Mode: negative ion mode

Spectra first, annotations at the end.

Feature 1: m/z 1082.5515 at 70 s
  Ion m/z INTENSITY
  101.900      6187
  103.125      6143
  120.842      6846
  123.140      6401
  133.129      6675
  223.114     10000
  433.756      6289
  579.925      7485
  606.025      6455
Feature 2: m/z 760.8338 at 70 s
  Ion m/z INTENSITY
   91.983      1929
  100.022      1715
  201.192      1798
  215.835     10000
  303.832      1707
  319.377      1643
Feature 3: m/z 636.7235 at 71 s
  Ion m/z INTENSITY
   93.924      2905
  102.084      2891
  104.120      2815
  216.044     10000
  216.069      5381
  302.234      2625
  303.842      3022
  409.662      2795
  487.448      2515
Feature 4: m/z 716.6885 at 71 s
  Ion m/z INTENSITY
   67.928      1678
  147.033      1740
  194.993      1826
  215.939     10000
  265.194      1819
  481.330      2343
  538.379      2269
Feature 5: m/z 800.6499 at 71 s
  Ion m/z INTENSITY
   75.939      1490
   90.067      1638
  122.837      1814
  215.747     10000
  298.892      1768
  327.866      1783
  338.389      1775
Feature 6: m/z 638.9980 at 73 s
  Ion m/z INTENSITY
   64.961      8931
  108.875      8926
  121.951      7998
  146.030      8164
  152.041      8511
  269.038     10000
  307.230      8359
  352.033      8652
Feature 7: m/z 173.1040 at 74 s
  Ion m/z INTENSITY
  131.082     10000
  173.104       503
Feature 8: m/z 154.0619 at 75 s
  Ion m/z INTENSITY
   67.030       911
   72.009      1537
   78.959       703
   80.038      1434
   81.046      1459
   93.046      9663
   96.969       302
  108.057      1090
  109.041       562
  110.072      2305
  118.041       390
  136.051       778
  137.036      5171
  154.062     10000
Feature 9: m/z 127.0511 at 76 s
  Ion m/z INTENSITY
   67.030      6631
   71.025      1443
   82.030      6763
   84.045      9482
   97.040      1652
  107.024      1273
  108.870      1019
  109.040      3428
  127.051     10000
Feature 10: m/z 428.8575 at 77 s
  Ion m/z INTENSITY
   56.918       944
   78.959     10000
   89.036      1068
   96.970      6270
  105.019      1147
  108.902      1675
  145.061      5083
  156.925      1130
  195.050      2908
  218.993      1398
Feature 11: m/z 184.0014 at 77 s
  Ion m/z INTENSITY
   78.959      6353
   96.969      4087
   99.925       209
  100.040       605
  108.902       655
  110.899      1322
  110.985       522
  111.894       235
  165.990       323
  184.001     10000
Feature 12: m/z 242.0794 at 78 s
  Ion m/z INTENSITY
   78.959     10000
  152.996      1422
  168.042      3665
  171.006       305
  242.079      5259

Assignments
1 (1082.5515): Unknown.
2 (760.8338): Not annotated.
3 (636.7235): No confident match or formula.
4 (716.6885): Unassigned.
5 (800.6499): No annotation.
6 (638.9980): No annotation.
7 (173.1040): Ion formula C6H13N4O2-; adduct and structure open.
Fragment ions: 173.104 precursor; 131.082 C5H11N2O2- (loss of CH2N2)
8 (154.0619): Putatively histidine (C6H9N3O2, [M-H]-): NC(Cc1cnc[nH]1)C(=O)O.
Fragment ions: 154.062 precursor; 137.036 C6H5N2O2- (loss of NH3); 136.051 C6H6N3O- (loss of H2O); 118.041 C6H4N3- (loss of 2 H2O); 110.072 C5H8N3- (loss of CO2); 109.041 C5H5N2O- (loss of CH3NO); 108.057 C5H6N3- (loss of CH2O2); 93.046 C5H5N2- (loss of CH3NO2); 81.046 C4H5N2- (*Cc1cnc[nH]1); 80.038 C4H4N2-•; 72.009 C2H2NO2- (loss of C4H6N2); 67.030 C3H3N2- (loss of C3H5NO2)
9 (127.0511): Ion formula C5H7N2O2-; adduct and structure open.
Fragment ions: 127.051 precursor; 109.040 C5H5N2O- (loss of H2O); 97.040 C4H5N2O- (loss of CH2O); 84.045 C4H6NO- (loss of HNCO); 82.030 C4H4NO- (loss of CH3NO); 71.025 C2H3N2O- (loss of C3H4O); 67.030 C3H3N2- (loss of C2H4O2)
10 (428.8575): No annotation.
11 (184.0014): C3H7NO6P-; most likely C3H8NO6P as [M-H]-. No structure assigned.
Possible structures for C3H8NO6P [M-H]- (probability): O-phosphoserine, NC(COP(=O)(O)O)C(=O)O 0.29; other 0.71
Fragment ions: 184.001 precursor; 165.990 C3H5NO5P- (loss of H2O); 110.985 CH4O4P- (loss of C2H3NO2); 96.969 H2O4P- (loss of C3H5NO2); 78.959 O3P-
12 (242.0794): Ion formula C7H17NO6P-; adduct and structure open. Class: Organic phosphoric acids and derivatives.
Fragment ions: 242.079 precursor; 168.042 C4H11NO4P- (loss of C3H6O2); 152.996 C3H6O5P- (loss of C4H11NO); 78.959 O3P-
